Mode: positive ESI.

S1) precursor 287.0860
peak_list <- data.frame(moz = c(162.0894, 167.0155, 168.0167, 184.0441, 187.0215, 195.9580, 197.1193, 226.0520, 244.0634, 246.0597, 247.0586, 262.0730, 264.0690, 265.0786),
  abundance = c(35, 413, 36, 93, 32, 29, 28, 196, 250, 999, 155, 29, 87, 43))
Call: The ion is C12H16FN2O3S+. This ion alone may not settle the call. Retention time: 3.5 min.
Peaks: 246.0597 C10H13FNO3S+ loss of C2H3N; 226.0520 C10H12NO3S+ loss of C2H4FN; 184.0441 C5H11FNO3S+; 167.0155 C8H7O2S+

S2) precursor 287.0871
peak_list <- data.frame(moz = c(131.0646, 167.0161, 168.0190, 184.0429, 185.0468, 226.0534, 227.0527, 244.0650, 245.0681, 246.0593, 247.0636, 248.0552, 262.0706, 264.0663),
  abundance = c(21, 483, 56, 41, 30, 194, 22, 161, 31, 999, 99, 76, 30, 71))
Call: The ion is C12H16FN2O3S+. This ion alone may not settle the call. Retention time: 3.6 min.
Peaks: 246.0593 C10H13FNO3S+ loss of C2H3N; 226.0534 C10H12NO3S+ loss of C2H4FN

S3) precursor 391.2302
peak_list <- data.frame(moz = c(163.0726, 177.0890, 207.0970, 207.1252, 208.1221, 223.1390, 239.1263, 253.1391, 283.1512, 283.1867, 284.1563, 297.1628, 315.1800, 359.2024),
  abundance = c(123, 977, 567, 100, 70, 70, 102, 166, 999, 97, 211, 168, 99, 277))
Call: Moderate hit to Hexa(methoxymethyl)melamine, COCN(COC)c1nc(N(COC)COC)nc(N(COC)COC)n1; C15H30N6O6 as [M+H]+. The formula is firmer than the structure. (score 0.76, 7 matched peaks). Retention time: 3.7 min.
Peaks: 359.2024 C14H27N6O5+ loss of CH4O; 283.1512 C13H21N3O4+•; 253.1391 C9H21N2O6+; 207.0970 C7H15N2O5+; 177.0890 C7H9N6+

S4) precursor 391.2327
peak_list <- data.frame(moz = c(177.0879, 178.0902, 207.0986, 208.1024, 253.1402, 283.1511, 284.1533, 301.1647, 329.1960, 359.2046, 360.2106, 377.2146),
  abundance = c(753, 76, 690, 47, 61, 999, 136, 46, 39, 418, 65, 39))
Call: C15H30N6O6, seen as [M+H]+. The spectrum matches Hexa(methoxymethyl)melamine, COCN(COC)c1nc(N(COC)COC)nc(N(COC)COC)n1 (MSI level 2). Isomers are not excluded. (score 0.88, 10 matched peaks). Retention time: 3.9 min.
Peaks: 377.2146 C14H29N6O6+ loss of CH2; 359.2046 C14H27N6O5+ loss of CH4O; 283.1511 C13H21N3O4+•; 253.1402 C9H21N2O6+

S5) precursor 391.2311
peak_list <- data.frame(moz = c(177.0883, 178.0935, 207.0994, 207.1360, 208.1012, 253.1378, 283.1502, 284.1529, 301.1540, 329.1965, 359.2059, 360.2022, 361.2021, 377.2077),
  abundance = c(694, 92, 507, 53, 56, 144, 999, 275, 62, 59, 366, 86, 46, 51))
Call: Formula C15H30N6O6, ion [M+H]+. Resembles Hexa(methoxymethyl)melamine (COCN(COC)c1nc(N(COC)COC)nc(N(COC)COC)n1) but not peak for peak; possibly an isomer. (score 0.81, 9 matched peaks). Retention time: 4.0 min.
Peaks: 359.2059 C14H27N6O5+ loss of CH4O; 207.0994 C8H11N6O+; 177.0883 C7H9N6+

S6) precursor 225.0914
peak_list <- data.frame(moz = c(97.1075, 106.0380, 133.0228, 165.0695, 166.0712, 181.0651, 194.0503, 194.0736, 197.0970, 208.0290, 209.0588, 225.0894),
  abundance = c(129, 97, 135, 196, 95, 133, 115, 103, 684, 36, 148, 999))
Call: The ion is C15H13O2+. Retention time: 5.2 min.
Peaks: 225.0894 C15H13O2+ precursor; 209.0588 C14H9O2+ loss of CH4; 197.0970 C14H13O+ loss of CO; 194.0736 C14H10O+•; 181.0651 C13H9O+ loss of C2H4O; 165.0695 C13H9+ loss of C2H4O2

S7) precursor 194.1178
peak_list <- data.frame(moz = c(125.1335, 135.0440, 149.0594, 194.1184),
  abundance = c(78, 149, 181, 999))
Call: The ion is C11H16NO2+. Retention time: 5.3 min.
Peaks: 194.1184 C11H16NO2+ precursor; 149.0594 C9H9O2+ loss of C2H7N; 135.0440 C8H7O2+ loss of C3H9N

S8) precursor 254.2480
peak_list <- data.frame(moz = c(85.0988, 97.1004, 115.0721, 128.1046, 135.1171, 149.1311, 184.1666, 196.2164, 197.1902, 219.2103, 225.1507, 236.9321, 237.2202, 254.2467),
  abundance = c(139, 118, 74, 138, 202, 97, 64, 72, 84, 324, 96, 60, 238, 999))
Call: The ion is C16H32NO+. Retention time: 6.6 min.
Peaks: 254.2467 C16H32NO+ precursor; 237.2202 C16H29O+ loss of NH3; 219.2103 C16H27+ loss of H2O + NH3; 197.1902 C13H25O+ loss of C3H7N; 135.1171 C10H15+; 97.1004 C7H13+

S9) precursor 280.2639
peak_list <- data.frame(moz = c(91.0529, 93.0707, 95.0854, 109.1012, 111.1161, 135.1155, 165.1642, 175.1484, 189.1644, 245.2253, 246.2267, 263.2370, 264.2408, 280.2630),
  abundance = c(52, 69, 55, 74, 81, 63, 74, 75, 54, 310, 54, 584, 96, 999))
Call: The ion is C18H34NO+. Retention time: 6.8 min.
Peaks: 280.2630 C18H34NO+ precursor; 263.2370 C18H31O+ loss of NH3; 245.2253 C18H29+ loss of H2O + NH3; 165.1642 C12H21+; 111.1161 C8H15+; 109.1012 C8H13+; 95.0854 C7H11+; 93.0707 C7H9+

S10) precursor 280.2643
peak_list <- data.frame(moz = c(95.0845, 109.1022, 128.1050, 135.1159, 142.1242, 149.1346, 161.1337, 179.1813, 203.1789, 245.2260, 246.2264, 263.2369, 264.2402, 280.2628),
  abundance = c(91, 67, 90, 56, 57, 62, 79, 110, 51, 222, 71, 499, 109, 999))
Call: The ion is C18H34NO+. Retention time: 6.8 min.
Peaks: 280.2628 C18H34NO+ precursor; 263.2369 C18H31O+ loss of NH3; 245.2260 C18H29+ loss of H2O + NH3; 203.1789 C15H23+ loss of C3H11NO; 135.1159 C10H15+; 95.0845 C7H11+

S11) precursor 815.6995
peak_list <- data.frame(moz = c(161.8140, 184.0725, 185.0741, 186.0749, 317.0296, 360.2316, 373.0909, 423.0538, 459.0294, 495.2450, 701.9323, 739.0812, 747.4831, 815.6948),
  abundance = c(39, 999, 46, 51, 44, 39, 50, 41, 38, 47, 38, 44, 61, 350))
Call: sphingomyelin; SM 42:1;O2; C47H95N2O6P; [M+H]+. Retention time: 7.0 min.
Peaks: 815.6948 C47H96N2O6P+ precursor; 184.0725 C5H15NO4P+

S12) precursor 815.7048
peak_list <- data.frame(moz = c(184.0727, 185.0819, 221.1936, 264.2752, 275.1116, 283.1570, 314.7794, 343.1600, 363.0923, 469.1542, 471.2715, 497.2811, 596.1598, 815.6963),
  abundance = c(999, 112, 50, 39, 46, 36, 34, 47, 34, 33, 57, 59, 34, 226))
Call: SM 42:1;O2, C47H95N2O6P, [M+H]+; sphingomyelin by its class-specific fragments. Sum composition; the individual chains are not resolved. Retention time: 7.1 min.
Peaks: 815.6963 C47H96N2O6P+ precursor; 184.0727 C5H15NO4P+

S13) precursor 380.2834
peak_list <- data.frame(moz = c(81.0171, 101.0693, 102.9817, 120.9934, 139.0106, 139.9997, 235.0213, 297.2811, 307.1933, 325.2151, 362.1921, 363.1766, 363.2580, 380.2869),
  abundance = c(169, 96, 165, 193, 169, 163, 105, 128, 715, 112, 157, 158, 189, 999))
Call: Unknown. Retention time: 7.3 min.

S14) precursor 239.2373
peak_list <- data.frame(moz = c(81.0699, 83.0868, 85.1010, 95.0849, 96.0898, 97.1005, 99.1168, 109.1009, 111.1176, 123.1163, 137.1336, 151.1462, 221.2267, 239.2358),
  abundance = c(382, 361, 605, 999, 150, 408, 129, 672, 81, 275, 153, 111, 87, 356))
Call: The ion is C16H31O+. Retention time: 7.5 min.
Peaks: 239.2358 C16H31O+ precursor; 221.2267 C16H29+ loss of H2O; 123.1163 C9H15+; 111.1176 C8H15+; 109.1009 C8H13+; 99.1168 C7H15+; 97.1005 C7H13+; 95.0849 C7H11+; 85.1010 C6H13+; 81.0699 C6H9+

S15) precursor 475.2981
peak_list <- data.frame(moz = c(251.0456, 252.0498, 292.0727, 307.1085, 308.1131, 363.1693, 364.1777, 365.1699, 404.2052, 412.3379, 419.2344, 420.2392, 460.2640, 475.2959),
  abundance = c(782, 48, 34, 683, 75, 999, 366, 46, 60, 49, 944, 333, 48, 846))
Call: Ion C28H44O4P+, likely [M+H]+ of C28H43O4P; structure open. Class: Organic phosphoric acids and derivatives. Retention time: 7.6 min.
Peaks: 475.2959 C28H44O4P+ precursor; 419.2344 C24H36O4P+ loss of C4H8; 364.1777 C20H29O4P+•; 363.1693 C20H28O4P+; 307.1085 C16H20O4P+; 251.0456 C12H12O4P+
Structure candidates for C28H43O4P [M+H]+, most likely first: bis(2,4-ditert-butylphenyl) hydrogen phosphate, CC(C)(C)c1ccc(OP(=O)(O)Oc2ccc(C(C)(C)C)cc2C(C)(C)C)c(C(C)(C)C)c1 (0.47); other (0.53)

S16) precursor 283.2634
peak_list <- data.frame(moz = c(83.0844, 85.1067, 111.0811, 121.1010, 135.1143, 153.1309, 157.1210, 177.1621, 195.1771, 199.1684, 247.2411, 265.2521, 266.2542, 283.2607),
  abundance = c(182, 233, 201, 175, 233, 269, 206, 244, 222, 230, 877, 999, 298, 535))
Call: The ion is C18H35O2+. Class: Fatty Acyls. Retention time: 7.6 min.
Peaks: 283.2607 C18H35O2+ precursor; 265.2521 C18H33O+ loss of H2O; 247.2411 C18H31+ loss of 2 H2O; 199.1684 C12H23O2+ loss of C6H12; 121.1010 C9H13+; 111.0811 C7H11O+; 83.0844 C6H11+

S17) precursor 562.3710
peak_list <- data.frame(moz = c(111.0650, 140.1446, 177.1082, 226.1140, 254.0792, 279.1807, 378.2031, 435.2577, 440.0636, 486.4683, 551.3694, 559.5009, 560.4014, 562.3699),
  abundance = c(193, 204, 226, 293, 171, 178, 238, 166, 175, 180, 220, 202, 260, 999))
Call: No confident match or formula. Retention time: 7.7 min.

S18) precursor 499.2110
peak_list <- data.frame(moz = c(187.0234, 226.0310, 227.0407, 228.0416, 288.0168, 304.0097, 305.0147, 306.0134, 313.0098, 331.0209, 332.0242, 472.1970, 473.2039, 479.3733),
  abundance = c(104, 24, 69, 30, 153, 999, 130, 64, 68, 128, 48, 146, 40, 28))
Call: No annotation. Retention time: 7.9 min.

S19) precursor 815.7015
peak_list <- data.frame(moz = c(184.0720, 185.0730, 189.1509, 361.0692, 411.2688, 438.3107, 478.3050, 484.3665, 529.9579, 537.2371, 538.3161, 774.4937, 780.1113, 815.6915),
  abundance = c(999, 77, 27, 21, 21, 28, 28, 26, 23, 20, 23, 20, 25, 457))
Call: Fragments are those of a sphingomyelin. Mass fits SM 42:1;O2, C47H95N2O6P, as [M+H]+. Retention time: 8.1 min.
Peaks: 815.6915 C47H96N2O6P+ precursor; 184.0720 C5H15NO4P+

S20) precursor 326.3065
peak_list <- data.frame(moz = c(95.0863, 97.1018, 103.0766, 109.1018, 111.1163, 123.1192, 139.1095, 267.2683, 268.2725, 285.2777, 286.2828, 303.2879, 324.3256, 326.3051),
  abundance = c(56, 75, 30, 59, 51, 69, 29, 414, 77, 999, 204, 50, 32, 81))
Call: The ion is C20H40NO2+. Retention time: 8.1 min.
Peaks: 326.3051 C20H40NO2+ precursor; 285.2777 C18H37O2+ loss of C2H3N; 267.2683 C18H35O+ loss of C2H5NO; 111.1163 C8H15+; 109.1018 C8H13+; 97.1018 C7H13+; 95.0863 C7H11+

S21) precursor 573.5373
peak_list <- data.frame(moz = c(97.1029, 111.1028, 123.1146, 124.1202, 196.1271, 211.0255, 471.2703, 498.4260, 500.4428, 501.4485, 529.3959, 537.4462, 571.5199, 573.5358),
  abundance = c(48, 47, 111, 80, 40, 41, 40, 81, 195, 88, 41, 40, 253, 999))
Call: Unknown. Retention time: 8.2 min.

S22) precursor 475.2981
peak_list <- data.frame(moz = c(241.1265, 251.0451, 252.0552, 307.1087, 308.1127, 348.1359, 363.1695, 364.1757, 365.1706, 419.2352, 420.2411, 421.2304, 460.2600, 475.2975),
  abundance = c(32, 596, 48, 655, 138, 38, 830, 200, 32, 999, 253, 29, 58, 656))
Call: Ion C28H44O4P+, likely [M+H]+ of C28H43O4P; structure open. Class: Organic phosphoric acids and derivatives. Retention time: 8.8 min.
Peaks: 475.2975 C28H44O4P+ precursor; 419.2352 C24H36O4P+ loss of C4H8; 363.1695 C20H28O4P+; 307.1087 C16H20O4P+; 251.0451 C12H12O4P+
Structure candidates for C28H43O4P [M+H]+, most likely first: bis(2,4-ditert-butylphenyl) hydrogen phosphate, CC(C)(C)c1ccc(OP(=O)(O)Oc2ccc(C(C)(C)C)cc2C(C)(C)C)c(C(C)(C)C)c1 (0.34); other (0.66)

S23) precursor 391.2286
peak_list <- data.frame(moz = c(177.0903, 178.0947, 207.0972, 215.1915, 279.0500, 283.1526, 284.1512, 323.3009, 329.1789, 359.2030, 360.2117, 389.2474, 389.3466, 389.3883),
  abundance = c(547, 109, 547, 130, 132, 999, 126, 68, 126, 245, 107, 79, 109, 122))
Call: [M+H]+ of C15H30N6O6: Hexa(methoxymethyl)melamine, COCN(COC)c1nc(N(COC)COC)nc(N(COC)COC)n1, or an isomer much like it. Retention time: 9.5 min.
Peaks: 360.2117 C14H28N6O5+•; 359.2030 C14H27N6O5+ loss of CH4O; 283.1526 C13H21N3O4+•; 207.0972 C7H15N2O5+; 177.0903 C11H13O2+
Structure candidates for C15H30N6O6 [M+H]+, most likely first: Hexa(methoxymethyl)melamine, COCN(COC)c1nc(N(COC)COC)nc(N(COC)COC)n1 (0.46); other (0.54)

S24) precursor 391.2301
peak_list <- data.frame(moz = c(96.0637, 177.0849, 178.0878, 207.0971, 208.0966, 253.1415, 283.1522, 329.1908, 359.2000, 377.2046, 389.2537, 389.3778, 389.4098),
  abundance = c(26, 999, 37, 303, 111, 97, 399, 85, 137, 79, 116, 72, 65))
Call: Neutral formula C15H30N6O6 ([M+H]+); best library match Hexa(methoxymethyl)melamine, SMILES COCN(COC)c1nc(N(COC)COC)nc(N(COC)COC)n1. Isomers are not excluded. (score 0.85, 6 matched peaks). Retention time: 9.6 min.
Peaks: 329.1908 C13H25N6O4+ loss of C2H6O2; 283.1522 C13H21N3O4+•; 207.0971 C7H15N2O5+

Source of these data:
Species: Homo sapiens
Mass spectrometer: maXis
Preparation in this study: Saliva extracted with methanol-water (4:1); reverse-phase C18 LC-MS/MS, positive electrospray ionisation, maXis QTOF; features processed with MZmine2 and GNPS.
Sample: dentition stage: Primary; clinical group: healthy, caries free; extract: methanol-water (4:1); material: saliva; method: C18 reverse phase, ESI positive, maXis
Data set: Children Saliva
Repository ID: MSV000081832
